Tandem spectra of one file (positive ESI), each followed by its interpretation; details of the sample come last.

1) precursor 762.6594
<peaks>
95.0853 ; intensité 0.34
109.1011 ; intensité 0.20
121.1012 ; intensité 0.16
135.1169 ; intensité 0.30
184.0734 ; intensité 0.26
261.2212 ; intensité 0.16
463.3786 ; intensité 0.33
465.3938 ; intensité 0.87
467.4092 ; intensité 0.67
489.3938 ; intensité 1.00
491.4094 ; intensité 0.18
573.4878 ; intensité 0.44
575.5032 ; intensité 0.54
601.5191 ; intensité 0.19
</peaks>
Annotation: triacylglycerol; TG 44:3; C47H84O6; [M+NH4]+. tR 25.6 min.
Fragment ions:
- 601.5191 C39H69O4+ (C8H19NO2 lost)
- 575.5032 C37H67O4+ (C10H21NO2 lost)
- 573.4878 C37H65O4+ (C10H23NO2 lost)
- 491.4094 C31H55O4+
- 489.3938 C31H53O4+
- 467.4092 C29H55O4+
- 465.3938 C29H53O4+
- 463.3786 C29H51O4+
- 261.2212 C18H29O+
- 135.1169 C10H15+
- 121.1012 C9H13+
- 109.1011 C8H13+
- 95.0853 C7H11+

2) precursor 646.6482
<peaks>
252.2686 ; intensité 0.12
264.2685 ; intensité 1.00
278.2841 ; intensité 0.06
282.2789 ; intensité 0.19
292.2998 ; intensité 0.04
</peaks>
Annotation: Ion formula C43H84NO2+; adduct and structure open. Class: Sphingolipids. Estimated probability 1.00. tR 25.7 min.
Fragment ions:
- 282.2789 C18H36NO+
- 278.2841 C19H36N+
- 264.2685 C18H34N+
- 252.2686 C17H34N+

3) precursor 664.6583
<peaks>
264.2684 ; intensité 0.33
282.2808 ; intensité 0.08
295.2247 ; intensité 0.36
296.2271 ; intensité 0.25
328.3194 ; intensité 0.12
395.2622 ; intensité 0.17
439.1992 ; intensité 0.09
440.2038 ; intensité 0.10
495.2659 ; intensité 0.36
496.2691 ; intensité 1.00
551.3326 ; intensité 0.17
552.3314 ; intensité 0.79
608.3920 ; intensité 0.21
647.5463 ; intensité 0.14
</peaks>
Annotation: ceramide; Cer 18:1;O2/25:0; C43H85NO3; [M+H]+. tR 25.7 min.
Fragment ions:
- 264.2684 C18H34N+

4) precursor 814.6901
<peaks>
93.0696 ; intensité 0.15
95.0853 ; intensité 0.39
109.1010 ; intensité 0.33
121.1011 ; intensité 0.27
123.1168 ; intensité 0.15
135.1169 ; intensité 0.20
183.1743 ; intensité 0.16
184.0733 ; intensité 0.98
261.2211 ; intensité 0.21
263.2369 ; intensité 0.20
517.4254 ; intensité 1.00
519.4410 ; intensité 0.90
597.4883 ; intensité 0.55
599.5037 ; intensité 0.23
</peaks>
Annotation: triacylglycerol; TG 48:5; C51H88O6; [M+NH4]+. tR 25.7 min.
Fragment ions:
- 599.5037 C39H67O4+
- 597.4883 C39H65O4+
- 519.4410 C33H59O4+
- 517.4254 C33H57O4+
- 263.2369 C18H31O+
- 261.2211 C18H29O+
- 183.1743 C12H23O+
- 135.1169 C10H15+
- 123.1168 C9H15+
- 121.1011 C9H13+
- 109.1010 C8H13+
- 95.0853 C7H11+
- 93.0696 C7H9+

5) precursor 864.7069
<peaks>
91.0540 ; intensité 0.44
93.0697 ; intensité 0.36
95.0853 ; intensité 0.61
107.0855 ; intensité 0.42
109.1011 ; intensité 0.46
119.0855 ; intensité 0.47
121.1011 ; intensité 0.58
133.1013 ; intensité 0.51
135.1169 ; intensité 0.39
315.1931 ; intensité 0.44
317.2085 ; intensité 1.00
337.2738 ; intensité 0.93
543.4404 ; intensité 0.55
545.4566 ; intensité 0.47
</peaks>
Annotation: Lipid: TG 52:8 (C55H90O6, [M+NH4]+). tR 25.7 min.
Fragment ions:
- 545.4566 C35H61O4+
- 543.4404 C35H59O4+
- 337.2738 C21H37O3+
- 135.1169 C10H15+
- 133.1013 C10H13+
- 121.1011 C9H13+
- 119.0855 C9H11+
- 109.1011 C8H13+
- 107.0855 C8H11+
- 95.0853 C7H11+
- 93.0697 C7H9+
- 91.0540 C7H7+

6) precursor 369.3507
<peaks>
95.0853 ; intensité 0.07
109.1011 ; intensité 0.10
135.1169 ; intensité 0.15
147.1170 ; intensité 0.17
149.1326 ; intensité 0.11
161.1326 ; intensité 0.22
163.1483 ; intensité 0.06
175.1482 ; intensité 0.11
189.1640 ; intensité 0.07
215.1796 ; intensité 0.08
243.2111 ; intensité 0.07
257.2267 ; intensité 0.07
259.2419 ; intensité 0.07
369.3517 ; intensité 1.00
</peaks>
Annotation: Ion formula C27H45+; adduct and structure open. Class: Steroids and steroid derivatives. Estimated probability 1.00. tR 25.7 min.
Fragment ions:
- 369.3517 C27H45+ (precursor)
- 259.2419 C19H31+ (C8H14 lost)
- 257.2267 C19H29+ (C8H16 lost)
- 243.2111 C18H27+ (C9H18 lost)
- 215.1796 C16H23+ (C11H22 lost)
- 189.1640 C14H21+ (C13H24 lost)
- 175.1482 C13H19+ (C14H26 lost)
- 163.1483 C12H19+
- 161.1326 C12H17+
- 149.1326 C11H17+
- 147.1170 C11H15+
- 135.1169 C10H15+
- 109.1011 C8H13+
- 95.0853 C7H11+

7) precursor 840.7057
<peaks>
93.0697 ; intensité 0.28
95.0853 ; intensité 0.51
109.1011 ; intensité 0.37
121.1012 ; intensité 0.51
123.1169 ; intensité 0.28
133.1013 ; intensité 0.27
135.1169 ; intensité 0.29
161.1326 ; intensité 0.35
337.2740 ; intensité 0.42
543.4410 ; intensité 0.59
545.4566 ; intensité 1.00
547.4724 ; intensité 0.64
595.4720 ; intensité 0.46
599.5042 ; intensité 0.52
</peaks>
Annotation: [M+NH4]+ of TG 50:6, C53H90O6 (rule-based lipid annotation). Only the total of carbons and double bonds is known. tR 25.9 min.
Fragment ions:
- 599.5042 C39H67O4+
- 595.4720 C39H63O4+
- 547.4724 C35H63O4+
- 545.4566 C35H61O4+
- 543.4410 C35H59O4+
- 337.2740 C21H37O3+
- 161.1326 C12H17+
- 135.1169 C10H15+
- 133.1013 C10H13+
- 123.1169 C9H15+
- 121.1012 C9H13+
- 109.1011 C8H13+
- 95.0853 C7H11+
- 93.0697 C7H9+

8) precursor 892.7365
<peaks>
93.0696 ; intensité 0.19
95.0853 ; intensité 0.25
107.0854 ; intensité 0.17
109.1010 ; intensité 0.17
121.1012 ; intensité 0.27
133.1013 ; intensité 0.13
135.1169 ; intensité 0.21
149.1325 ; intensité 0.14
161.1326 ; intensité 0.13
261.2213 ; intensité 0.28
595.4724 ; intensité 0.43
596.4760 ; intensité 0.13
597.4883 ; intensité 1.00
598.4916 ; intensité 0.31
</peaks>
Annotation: [M+NH4]+ of TG 54:8, C57H94O6 (rule-based lipid annotation). tR 25.9 min.
Fragment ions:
- 597.4883 C39H65O4+
- 595.4724 C39H63O4+
- 261.2213 C18H29O+
- 161.1326 C12H17+
- 149.1325 C11H17+
- 135.1169 C10H15+
- 133.1013 C10H13+
- 121.1012 C9H13+
- 109.1010 C8H13+
- 107.0854 C8H11+
- 95.0853 C7H11+
- 93.0696 C7H9+

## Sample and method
Source: Homo sapiens
Mass spectrometer: LTQ Velos ETD
Material: blood plasma
Method: LC-MS/MS lipidomics positive mode
Clinical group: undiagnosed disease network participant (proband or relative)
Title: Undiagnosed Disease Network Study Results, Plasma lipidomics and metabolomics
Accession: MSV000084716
